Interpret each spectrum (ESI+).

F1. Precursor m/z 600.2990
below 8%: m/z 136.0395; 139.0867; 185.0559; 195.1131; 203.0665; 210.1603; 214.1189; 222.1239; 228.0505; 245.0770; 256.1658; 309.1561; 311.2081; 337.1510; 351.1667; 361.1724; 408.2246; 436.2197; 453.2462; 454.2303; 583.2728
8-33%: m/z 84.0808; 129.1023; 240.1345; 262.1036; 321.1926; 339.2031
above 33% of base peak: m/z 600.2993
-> Ion C25H42N7O10+, likely [M+H]+ of C25H41N7O10; structure open. Likely class: Peptidomimetics. Retention time: 1.1 min.
Possible structures for C25H41N7O10 [M+H]+ (probability): CC(C)C(NC(=O)C(CCCCN)NC(=O)C1CCC(=O)N1)C(=O)NC(CC(N)=O)C(=O)NC(CCC(=O)O)C(=O)O (in silico), p=0.13; something else, p=0.87
Peak formulas, by exact mass: 84.0808: C5H10N+; 129.1023: C6H13N2O+; 136.0395: C7H6NO2+; 139.0867: C7H11N2O+; 185.0559: C7H9N2O4+; 195.1131: C10H15N2O2+; 203.0665: C7H11N2O5+; 210.1603: C11H20N3O+; 214.1189: C9H16N3O3+; 222.1239: C11H16N3O2+; 228.0505: C9H10NO6+; 240.1345: C11H18N3O3+; 256.1658: C12H22N3O3+; 309.1561: C14H21N4O4+; 311.2081: C15H27N4O3+; 321.1926: C16H25N4O3+; 337.1510: C15H21N4O5+; 339.2031: C16H27N4O4+; 351.1667: C16H23N4O5+; 361.1724: C14H25N4O7+; 408.2246: C19H30N5O5+; 436.2197: C20H30N5O6+; 453.2462: C20H33N6O6+; 454.2303: C20H32N5O7+; 583.2728: C25H39N6O10+ loss of NH3; 600.2993: C25H42N7O10+ (precursor)

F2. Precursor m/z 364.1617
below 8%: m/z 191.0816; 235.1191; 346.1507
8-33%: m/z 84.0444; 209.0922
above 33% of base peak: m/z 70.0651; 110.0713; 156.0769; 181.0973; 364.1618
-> Ion C16H22N5O5+, likely [M+H]+ of C16H21N5O5; structure open. Likely class: Polypeptides. Retention time: 1.0 min.
Possible structures (probability): O=C1CCC(C(=O)N2CCCC2C(=O)NC(Cc2cnc[nH]2)C(=O)O)N1 as [M+H]+ (in silico), p=0.17; NC(CCC(=O)O)C(=O)N1CCCC1C(=O)NC(Cc1cnc[nH]1)C(=O)O as [M+H-H2O]+, p=0.08; O=C1CCC(C(=O)NC(CC2C=NC=N2)C(=O)N2CCCC2C(=O)O)N1 as [M+H]+, p=0.03; something else, p=0.72
Peak formulas, by exact mass: 70.0651: C4H8N+; 84.0444: C4H6NO+; 110.0713: C5H8N3+; 156.0769: C6H10N3O2+; 181.0973: C9H13N2O2+; 191.0816: C10H11N2O2+; 209.0922: C10H13N2O3+; 235.1191: C11H15N4O2+; 364.1618: C16H22N5O5+ (precursor)

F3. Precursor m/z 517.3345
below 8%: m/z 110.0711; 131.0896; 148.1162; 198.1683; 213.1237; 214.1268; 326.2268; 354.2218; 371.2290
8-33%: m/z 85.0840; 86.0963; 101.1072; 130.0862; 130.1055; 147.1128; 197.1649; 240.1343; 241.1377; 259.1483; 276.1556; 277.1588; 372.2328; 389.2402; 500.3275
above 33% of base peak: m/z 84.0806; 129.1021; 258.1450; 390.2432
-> Ion C23H45N6O7+, likely [M+H]+ of C23H44N6O7; structure open. Retention time: 1.1 min.
Peak formulas, by exact mass: 84.0806: C5H10N+; 86.0963: C5H12N+; 101.1072: C5H13N2+; 110.0711: C5H8N3+; 129.1021: C6H13N2O+; 130.0862: C6H12NO2+; 147.1128: C6H15N2O2+; 197.1649: C11H21N2O+; 213.1237: C10H17N2O3+; 240.1343: C11H18N3O3+; 258.1450: C11H20N3O4+; 276.1556: C11H22N3O5+; 371.2290: C17H31N4O5+; 389.2402: C17H33N4O6+

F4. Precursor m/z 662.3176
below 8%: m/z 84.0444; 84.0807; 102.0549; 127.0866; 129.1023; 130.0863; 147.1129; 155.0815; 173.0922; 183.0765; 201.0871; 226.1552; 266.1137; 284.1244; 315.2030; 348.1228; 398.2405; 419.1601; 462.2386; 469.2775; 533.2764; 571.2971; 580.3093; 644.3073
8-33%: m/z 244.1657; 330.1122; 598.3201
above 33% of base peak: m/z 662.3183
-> Ion C27H48N7O10S+, likely [M+H]+ of C27H47N7O10S; structure open. Likely class: Polypeptides. Retention time: 1.0 min.
Possible structures for C27H47N7O10S [M+H]+ (probability): CC(NC(=O)C(N)CCC(=O)O)C(=O)NC(CCS(C)=O)C(=O)NC(C)C(=O)N1CCCC1C(=O)NC(CCCCN)C(=O)O (in silico), p=0.17; something else, p=0.83
Peak formulas, by exact mass: 84.0444: C4H6NO+; 84.0807: C5H10N+; 102.0549: C4H8NO2+; 127.0866: C6H11N2O+; 129.1023: C6H13N2O+; 130.0863: C6H12NO2+; 147.1129: C6H15N2O2+; 155.0815: C7H11N2O2+; 173.0922: C7H13N2O3+; 183.0765: C8H11N2O3+; 201.0871: C8H13N2O4+; 226.1552: C11H20N3O2+; 244.1657: C11H22N3O3+; 266.1137: C12H16N3O4+; 315.2030: C14H27N4O4+; 398.2405: C18H32N5O5+; 419.1601: C16H27N4O7S+; 462.2386: C19H36N5O6S+; 469.2775: C21H37N6O6+; 571.2971: C26H43N4O10+ loss of CH5N3S; 580.3093: C26H42N7O8+ loss of CH6O2S; 598.3201: C26H44N7O9+ loss of CH4OS; 644.3073: C27H46N7O9S+ loss of H2O; 662.3183: C27H48N7O10S+ (precursor)

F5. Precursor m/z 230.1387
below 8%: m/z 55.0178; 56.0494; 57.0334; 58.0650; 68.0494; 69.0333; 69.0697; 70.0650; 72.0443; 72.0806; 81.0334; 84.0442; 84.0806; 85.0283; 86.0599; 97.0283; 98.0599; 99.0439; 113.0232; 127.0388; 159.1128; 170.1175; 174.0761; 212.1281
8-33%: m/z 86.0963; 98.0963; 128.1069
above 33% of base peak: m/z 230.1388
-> Composition C11H20NO4+; not identified further. Retention time: 1.2 min.
Peak formulas, by exact mass: 55.0178: C3H3O+; 56.0494: C3H6N+; 57.0334: C3H5O+; 58.0650: C3H8N+; 68.0494: C4H6N+; 69.0333: C4H5O+; 69.0697: C5H9+; 70.0650: C4H8N+; 72.0443: C3H6NO+; 72.0806: C4H10N+; 81.0334: C5H5O+; 84.0442: C4H6NO+; 84.0806: C5H10N+; 85.0283: C4H5O2+; 86.0599: C4H8NO+; 86.0963: C5H12N+; 97.0283: C5H5O2+; 98.0599: C5H8NO+; 98.0963: C6H12N+; 99.0439: C5H7O2+; 113.0232: C5H5O3+; 127.0388: C6H7O3+; 128.1069: C7H14NO+; 170.1175: C9H16NO2+ loss of C2H4O2; 174.0761: C7H12NO4+ loss of C4H8; 212.1281: C11H18NO3+ loss of H2O; 230.1388: C11H20NO4+ (precursor)

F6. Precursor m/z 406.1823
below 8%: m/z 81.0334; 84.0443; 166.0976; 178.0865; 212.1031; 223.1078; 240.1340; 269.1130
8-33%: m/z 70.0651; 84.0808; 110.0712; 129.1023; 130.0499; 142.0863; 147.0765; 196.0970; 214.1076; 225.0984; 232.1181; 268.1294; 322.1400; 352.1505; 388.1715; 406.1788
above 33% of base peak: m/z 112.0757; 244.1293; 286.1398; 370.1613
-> C16H28N3O9+ fits the precursor and fragments; [M+H]+ of C16H27N3O9. Structure not assigned. Retention time: 1.1 min.
Peak formulas, by exact mass: 70.0651: C4H8N+; 81.0334: C5H5O+; 84.0443: C4H6NO+; 84.0808: C5H10N+; 110.0712: C5H8N3+; 112.0757: C6H10NO+; 129.1023: C6H13N2O+; 130.0499: C5H8NO3+; 142.0863: C7H12NO2+; 147.0765: C5H11N2O3+; 166.0976: C8H12N3O+; 178.0865: C10H12NO2+; 196.0970: C10H14NO3+; 212.1031: C9H14N3O3+; 214.1076: C10H16NO4+; 223.1078: C11H15N2O3+; 232.1181: C10H18NO5+; 240.1340: C11H18N3O3+; 244.1293: C10H18N3O4+; 268.1294: C12H18N3O4+; 269.1130: C12H17N2O5+; 286.1398: C12H20N3O5+; 322.1400: C15H20N3O5+ loss of CH8O4; 352.1505: C16H22N3O6+ loss of 3 H2O; 370.1613: C16H24N3O7+ loss of 2 H2O; 388.1715: C16H26N3O8+ loss of H2O; 406.1788: C16H28N3O9+ (precursor)

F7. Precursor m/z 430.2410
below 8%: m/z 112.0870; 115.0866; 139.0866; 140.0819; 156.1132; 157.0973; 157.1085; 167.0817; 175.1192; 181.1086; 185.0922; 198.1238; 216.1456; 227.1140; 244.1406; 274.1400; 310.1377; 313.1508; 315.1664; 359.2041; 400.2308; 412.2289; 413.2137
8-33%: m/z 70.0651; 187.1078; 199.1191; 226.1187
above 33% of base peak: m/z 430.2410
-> Ion C17H32N7O6+, likely [M+H]+ of C17H31N7O6; structure open. Retention time: 1.1 min.
Peak formulas, by exact mass: 70.0651: C4H8N+; 112.0870: C5H10N3+; 115.0866: C5H11N2O+; 139.0866: C7H11N2O+; 140.0819: C6H10N3O+; 156.1132: C7H14N3O+; 157.0973: C7H13N2O2+; 157.1085: C6H13N4O+; 167.0817: C8H11N2O2+; 181.1086: C8H13N4O+; 185.0922: C8H13N2O3+; 187.1078: C8H15N2O3+; 198.1238: C9H16N3O2+; 199.1191: C8H15N4O2+; 216.1456: C8H18N5O2+; 226.1187: C10H16N3O3+; 227.1140: C9H15N4O3+; 244.1406: C9H18N5O3+; 274.1400: C11H20N3O5+; 313.1508: C13H21N4O5+; 315.1664: C13H23N4O5+; 359.2041: C14H27N6O5+ loss of C3H5NO; 412.2289: C17H30N7O5+ loss of H2O; 413.2137: C17H29N6O6+ loss of NH3; 430.2410: C17H32N7O6+ (precursor)

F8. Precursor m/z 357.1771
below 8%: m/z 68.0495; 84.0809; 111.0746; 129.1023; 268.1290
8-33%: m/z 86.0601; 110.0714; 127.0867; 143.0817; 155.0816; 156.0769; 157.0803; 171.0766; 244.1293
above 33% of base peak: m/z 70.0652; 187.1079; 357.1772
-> Ion C15H25N4O6+, likely [M+H]+ of C15H24N4O6; structure open. Retention time: 1.0 min.
Possible structures for C15H24N4O6 [M+H]+ (probability): CC(NC(=O)C1CCCN1C(=O)CNC(=O)C1CC(O)CN1)C(=O)O (in silico), p=0.18; something else, p=0.82
Peak formulas, by exact mass: 70.0652: C4H8N+; 84.0809: C5H10N+; 86.0601: C4H8NO+; 110.0714: C5H8N3+; 127.0867: C6H11N2O+; 143.0817: C6H11N2O2+; 155.0816: C7H11N2O2+; 156.0769: C6H10N3O2+; 171.0766: C7H11N2O3+; 187.1079: C8H15N2O3+; 244.1293: C10H18N3O4+; 357.1772: C15H25N4O6+ (precursor)

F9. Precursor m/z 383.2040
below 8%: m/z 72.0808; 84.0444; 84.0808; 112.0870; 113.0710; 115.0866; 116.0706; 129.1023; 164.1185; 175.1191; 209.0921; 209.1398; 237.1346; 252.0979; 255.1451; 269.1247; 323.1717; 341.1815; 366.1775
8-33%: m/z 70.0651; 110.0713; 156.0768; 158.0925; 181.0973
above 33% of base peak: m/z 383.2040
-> Ion C16H27N6O5+, likely [M+H]+ of C16H26N6O5; structure open. Likely class: Polypeptides. Retention time: 1.1 min.
Possible structures for C16H26N6O5 [M+H]+ (probability): PyroGlu-Pro-Arg, NC(N)=NCCCC(NC(=O)C1CCCN1C(=O)C1CCC(=O)N1)C(=O)O, p=0.47; something else, p=0.53
Peak formulas, by exact mass: 70.0651: C4H8N+; 84.0444: C4H6NO+; 84.0808: C5H10N+; 110.0713: C5H8N3+; 112.0870: C5H10N3+; 113.0710: C5H9N2O+; 115.0866: C5H11N2O+; 116.0706: C5H10NO2+; 129.1023: C6H13N2O+; 156.0768: C6H10N3O2+; 158.0925: C6H12N3O2+; 175.1191: C6H15N4O2+; 181.0973: C9H13N2O2+; 209.0921: C10H13N2O3+; 209.1398: C10H17N4O+; 237.1346: C11H17N4O2+; 252.0979: C11H14N3O4+; 255.1451: C11H19N4O3+; 269.1247: C11H17N4O4+; 323.1717: C15H23N4O4+ loss of CH4N2O; 366.1775: C16H24N5O5+ loss of NH3; 383.2040: C16H27N6O5+ (precursor)

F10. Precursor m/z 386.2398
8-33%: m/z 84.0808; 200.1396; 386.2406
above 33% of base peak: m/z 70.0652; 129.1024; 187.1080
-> Ion C17H32N5O5+, likely [M+H]+ of C17H31N5O5; structure open. Likely class: Polypeptides. Retention time: 1.0 min.
Possible structures for C17H31N5O5 [M+H]+ (probability): CC(NC(=O)C1CCCN1C(=O)C(C)NC(=O)C(N)CCCCN)C(=O)O (in silico), p=0.14; CC(N)C(=O)NC(CCCCN)C(=O)N1CCCC1C(=O)NC(C)C(=O)O (in silico), p=0.03; something else, p=0.83
Peak formulas, by exact mass: 70.0652: C4H8N+; 84.0808: C5H10N+; 129.1024: C6H13N2O+; 187.1080: C8H15N2O3+; 200.1396: C9H18N3O2+; 386.2406: C17H32N5O5+ (precursor)

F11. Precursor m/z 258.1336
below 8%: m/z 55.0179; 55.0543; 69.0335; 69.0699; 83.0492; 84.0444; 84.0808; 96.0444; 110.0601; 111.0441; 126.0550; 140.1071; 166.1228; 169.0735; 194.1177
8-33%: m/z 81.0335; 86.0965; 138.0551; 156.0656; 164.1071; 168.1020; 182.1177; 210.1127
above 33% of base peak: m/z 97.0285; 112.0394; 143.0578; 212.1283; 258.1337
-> Composition C12H20NO5+; not identified further. Retention time: 1.2 min.
Peak formulas, by exact mass: 55.0179: C3H3O+; 55.0543: C4H7+; 69.0335: C4H5O+; 69.0699: C5H9+; 81.0335: C5H5O+; 83.0492: C5H7O+; 84.0444: C4H6NO+; 84.0808: C5H10N+; 86.0965: C5H12N+; 96.0444: C5H6NO+; 97.0285: C5H5O2+; 110.0601: C6H8NO+; 111.0441: C6H7O2+; 112.0394: C5H6NO2+; 126.0550: C6H8NO2+; 138.0551: C7H8NO2+; 140.1071: C8H14NO+; 156.0656: C7H10NO3+; 164.1071: C10H14NO+ loss of C2H6O4; 166.1228: C10H16NO+ loss of C2H4O4; 168.1020: C9H14NO2+ loss of C3H6O3; 182.1177: C10H16NO2+ loss of C2H4O3; 194.1177: C11H16NO2+ loss of CH2O2 + H2O; 210.1127: C11H16NO3+ loss of CH4O2; 212.1283: C11H18NO3+ loss of CH2O2; 258.1337: C12H20NO5+ (precursor)

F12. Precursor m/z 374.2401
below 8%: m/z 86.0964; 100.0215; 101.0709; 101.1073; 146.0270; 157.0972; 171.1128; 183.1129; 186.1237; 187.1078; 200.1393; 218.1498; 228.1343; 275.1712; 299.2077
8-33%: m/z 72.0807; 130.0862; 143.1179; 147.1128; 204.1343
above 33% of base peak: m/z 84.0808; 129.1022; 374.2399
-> Ion C16H32N5O5+, likely [M+H]+ of C16H31N5O5; structure open. Retention time: 1.2 min.
Peak formulas, by exact mass: 72.0807: C4H10N+; 84.0808: C5H10N+; 86.0964: C5H12N+; 101.1073: C5H13N2+; 129.1022: C6H13N2O+; 130.0862: C6H12NO2+; 143.1179: C7H15N2O+; 147.1128: C6H15N2O2+; 157.0972: C7H13N2O2+; 171.1128: C8H15N2O2+; 183.1129: C9H15N2O2+; 186.1237: C8H16N3O2+; 200.1393: C9H18N3O2+; 204.1343: C8H18N3O3+; 218.1498: C9H20N3O3+; 275.1712: C11H23N4O4+ loss of C5H9NO; 374.2399: C16H32N5O5+ (precursor)

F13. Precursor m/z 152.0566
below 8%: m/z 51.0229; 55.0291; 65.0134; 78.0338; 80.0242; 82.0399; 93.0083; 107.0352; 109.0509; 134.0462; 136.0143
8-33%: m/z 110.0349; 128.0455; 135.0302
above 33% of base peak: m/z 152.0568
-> Composition C5H6N5O+; not identified further. Retention time: 1.1 min.
Peak formulas, by exact mass: 55.0291: C2H3N2+ loss of C3H3N3O; 65.0134: C3HN2+ loss of C2H5N3O; 80.0242: C3H2N3+ loss of C2H4N2O; 82.0399: C3H4N3+ loss of C2H2N2O; 93.0083: C4HN2O+ loss of CH5N3; 107.0352: C4H3N4+ loss of CH3NO; 109.0509: C4H5N4+ loss of HNCO; 110.0349: C4H4N3O+ loss of CH2N2; 134.0462: C5H4N5+ loss of H2O; 135.0302: C5H3N4O+ loss of NH3; 152.0568: C5H6N5O+ (precursor)

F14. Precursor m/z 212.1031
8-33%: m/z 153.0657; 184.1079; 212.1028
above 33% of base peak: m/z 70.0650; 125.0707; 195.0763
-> Ion C9H14N3O3+, likely [M+H]+ of C9H13N3O3; structure open. Retention time: 1.2 min.
Possible structures for C9H13N3O3 [M+H]+ (probability): NC(=O)CC1NC(=O)C2CCCN2C1=O (in silico), p=0.12; something else, p=0.88
Peak formulas, by exact mass: 70.0650: C4H8N+; 125.0707: C6H9N2O+ loss of C3H5NO2; 153.0657: C7H9N2O2+ loss of C2H5NO; 184.1079: C8H14N3O2+ loss of CO; 195.0763: C9H11N2O3+ loss of NH3; 212.1028: C9H14N3O3+ (precursor)

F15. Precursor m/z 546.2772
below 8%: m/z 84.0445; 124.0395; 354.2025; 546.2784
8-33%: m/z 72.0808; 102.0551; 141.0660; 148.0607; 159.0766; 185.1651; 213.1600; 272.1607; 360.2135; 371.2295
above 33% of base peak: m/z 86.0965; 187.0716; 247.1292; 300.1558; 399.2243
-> Ion C23H40N5O10+, likely [M+H]+ of C23H39N5O10; structure open. Retention time: 1.1 min.
Possible structures for C23H39N5O10 [M+H]+ (probability): CCC(C)C(NC(=O)C(CCC(=O)O)NC(=O)CN)C(=O)NC(C(=O)NC(CCC(=O)O)C(=O)O)C(C)C (in silico), p=0.13; something else, p=0.87
Peak formulas, by exact mass: 72.0808: C4H10N+; 84.0445: C4H6NO+; 86.0965: C5H12N+; 102.0551: C4H8NO2+; 141.0660: C6H9N2O2+; 148.0607: C5H10NO4+; 159.0766: C6H11N2O3+; 185.1651: C10H21N2O+; 187.0716: C7H11N2O4+; 213.1600: C11H21N2O2+; 247.1292: C10H19N2O5+; 272.1607: C12H22N3O4+; 300.1558: C13H22N3O5+; 360.2135: C16H30N3O6+; 371.2295: C17H31N4O5+; 399.2243: C18H31N4O6+; 546.2784: C23H40N5O10+ (precursor)

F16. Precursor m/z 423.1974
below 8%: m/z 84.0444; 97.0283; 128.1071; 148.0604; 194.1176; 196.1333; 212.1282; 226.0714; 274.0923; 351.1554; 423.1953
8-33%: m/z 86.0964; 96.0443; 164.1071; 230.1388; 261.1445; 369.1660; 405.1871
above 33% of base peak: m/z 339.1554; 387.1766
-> Ion C17H31N2O10+, likely [M+H]+ of C17H30N2O10; structure open. Retention time: 1.0 min.
Possible structures for C17H30N2O10 [M+H]+ (probability): CC(C)CC(NCC(=O)C(O)C(O)C(O)CO)C(=O)NC(CCC(=O)O)C(=O)O (in silico), p=0.14; N-Fructosyl isoleucylglutamate, CCC(C)C(NCC1(O)OCC(O)C(O)C1O)C(=O)NC(CCC(=O)O)C(=O)O, p=0.05; CCC(C)C(NCC(=O)C(O)C(O)C(O)CO)C(=O)NC(CCC(=O)O)C(=O)O (in silico), p=0.03; something else, p=0.78
Peak formulas, by exact mass: 86.0964: C5H12N+; 96.0443: C5H6NO+; 128.1071: C7H14NO+; 148.0604: C5H10NO4+; 164.1071: C10H14NO+; 194.1176: C11H16NO2+; 196.1333: C11H18NO2+; 212.1282: C11H18NO3+; 226.0714: C10H12NO5+; 230.1388: C11H20NO4+; 261.1445: C11H21N2O5+; 339.1554: C16H23N2O6+ loss of CH8O4; 351.1554: C17H23N2O6+ loss of H8O4; 369.1660: C17H25N2O7+ loss of 3 H2O; 387.1766: C17H27N2O8+ loss of 2 H2O; 405.1871: C17H29N2O9+ loss of H2O; 423.1953: C17H31N2O10+ (precursor)

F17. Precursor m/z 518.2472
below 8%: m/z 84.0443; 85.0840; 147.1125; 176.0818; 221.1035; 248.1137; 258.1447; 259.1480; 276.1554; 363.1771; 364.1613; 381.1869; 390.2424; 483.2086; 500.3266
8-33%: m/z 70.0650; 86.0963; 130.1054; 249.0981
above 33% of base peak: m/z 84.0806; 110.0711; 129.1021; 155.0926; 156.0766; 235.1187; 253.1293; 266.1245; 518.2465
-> Ion C22H32N9O6+, likely [M+H]+ of C22H31N9O6; structure open. Retention time: 1.0 min.
Possible structures for C22H31N9O6 [M+H]+ (probability): NC(=O)CCC(NC(=O)C(N)Cc1cnc[nH]1)C(=O)N1CCCC1C(=O)NC(Cc1cnc[nH]1)C(=O)O (in silico), p=0.21; something else, p=0.79
Peak formulas, by exact mass: 70.0650: C4H8N+; 84.0443: C4H6NO+; 84.0806: C5H10N+; 86.0963: C5H12N+; 110.0711: C5H8N3+; 129.1021: C6H13N2O+; 147.1125: C6H15N2O2+; 155.0926: C6H11N4O+; 156.0766: C6H10N3O2+; 176.0818: C9H10N3O+; 221.1035: C10H13N4O2+; 235.1187: C11H15N4O2+; 248.1137: C11H14N5O2+; 249.0981: C11H13N4O3+; 253.1293: C11H17N4O3+; 258.1447: C11H20N3O4+; 266.1245: C11H16N5O3+; 276.1554: C11H22N3O5+; 363.1771: C16H23N6O4+; 364.1613: C16H22N5O5+; 483.2086: C22H27N8O5+ loss of H2O + NH3; 518.2465: C22H32N9O6+ (precursor)

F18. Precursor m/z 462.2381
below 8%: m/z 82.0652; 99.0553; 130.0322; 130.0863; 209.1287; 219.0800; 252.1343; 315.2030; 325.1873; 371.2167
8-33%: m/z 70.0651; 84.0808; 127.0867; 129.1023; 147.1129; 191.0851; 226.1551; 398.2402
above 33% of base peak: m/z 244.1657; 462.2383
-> Ion C19H36N5O6S+, likely [M+H]+ of C19H35N5O6S; structure open. Retention time: 1.0 min.
Possible structures for C19H35N5O6S [M+H]+ (probability): CC(NC(=O)C(N)CCS(C)=O)C(=O)N1CCCC1C(=O)NC(CCCCN)C(=O)O (in silico), p=0.13; something else, p=0.87
Peak formulas, by exact mass: 70.0651: C4H8N+; 82.0652: C5H8N+; 84.0808: C5H10N+; 99.0553: C4H7N2O+; 127.0867: C6H11N2O+; 129.1023: C6H13N2O+; 130.0863: C6H12NO2+; 147.1129: C6H15N2O2+; 226.1551: C11H20N3O2+; 244.1657: C11H22N3O3+; 315.2030: C14H27N4O4+; 371.2167: C18H31N2O6+ loss of CH5N3S; 398.2402: C18H32N5O5+ loss of CH4OS; 462.2383: C19H36N5O6S+ (precursor)

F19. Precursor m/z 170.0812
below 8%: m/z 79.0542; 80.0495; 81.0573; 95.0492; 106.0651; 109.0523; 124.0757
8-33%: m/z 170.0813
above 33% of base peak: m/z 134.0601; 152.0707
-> Putatively pyridoxine (C8H11NO3, [M+H]+): Cc1ncc(CO)c(CO)c1O. Retention time: 1.2 min.
Peak formulas, by exact mass: 79.0542: C6H7+ loss of C2H5NO3; 106.0651: C7H8N+ loss of CH2O2 + H2O; 124.0757: C7H10NO+ loss of CH2O2; 134.0601: C8H8NO+ loss of 2 H2O; 152.0707: C8H10NO2+ loss of H2O; 170.0813: C8H12NO3+ (precursor)

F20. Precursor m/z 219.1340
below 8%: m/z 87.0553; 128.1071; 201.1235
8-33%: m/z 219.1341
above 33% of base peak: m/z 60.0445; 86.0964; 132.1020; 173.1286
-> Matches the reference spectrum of Serylleucine. Formula C9H18N2O4, ion [M+H]+, structure CC(C)CC(NC(=O)C(N)CO)C(=O)O. Regioisomers cannot be ruled out by MS2. Retention time: 1.1 min.
Peak formulas, by exact mass: 60.0445: C2H6NO+; 86.0964: C5H12N+; 87.0553: C3H7N2O+; 128.1071: C7H14NO+ loss of C2H5NO3; 132.1020: C6H14NO2+ loss of C3H5NO2; 173.1286: C8H17N2O2+ loss of CH2O2; 201.1235: C9H17N2O3+ loss of H2O; 219.1341: C9H19N2O4+ (precursor)

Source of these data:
Acquired on: Orbitrap Fusion Lumos
Study design: Bifidobacterium longum was grown for 8 hours with or without a bile salt hydrolase inhibitor (GR-7) and with cholic acid and deoxycholic acid. The study examines how inhibiting bile salt hydrolase changes the metabolome, with media and blank controls.
Preparation in this study: Culture extracted with methanol-water (4:1); reverse-phase C18 LC-MS, positive electrospray, Orbitrap Fusion Lumos.
Run type: medium control
Extract: methanol-water (4:1)
Material: culture
Method: C18 reverse phase, positive ESI, Orbitrap Fusion Lumos
Treatment: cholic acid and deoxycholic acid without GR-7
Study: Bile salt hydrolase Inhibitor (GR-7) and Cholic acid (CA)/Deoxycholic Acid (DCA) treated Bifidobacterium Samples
Tags: Bifidobacterium, Bile Acids, GR-7
MassIVE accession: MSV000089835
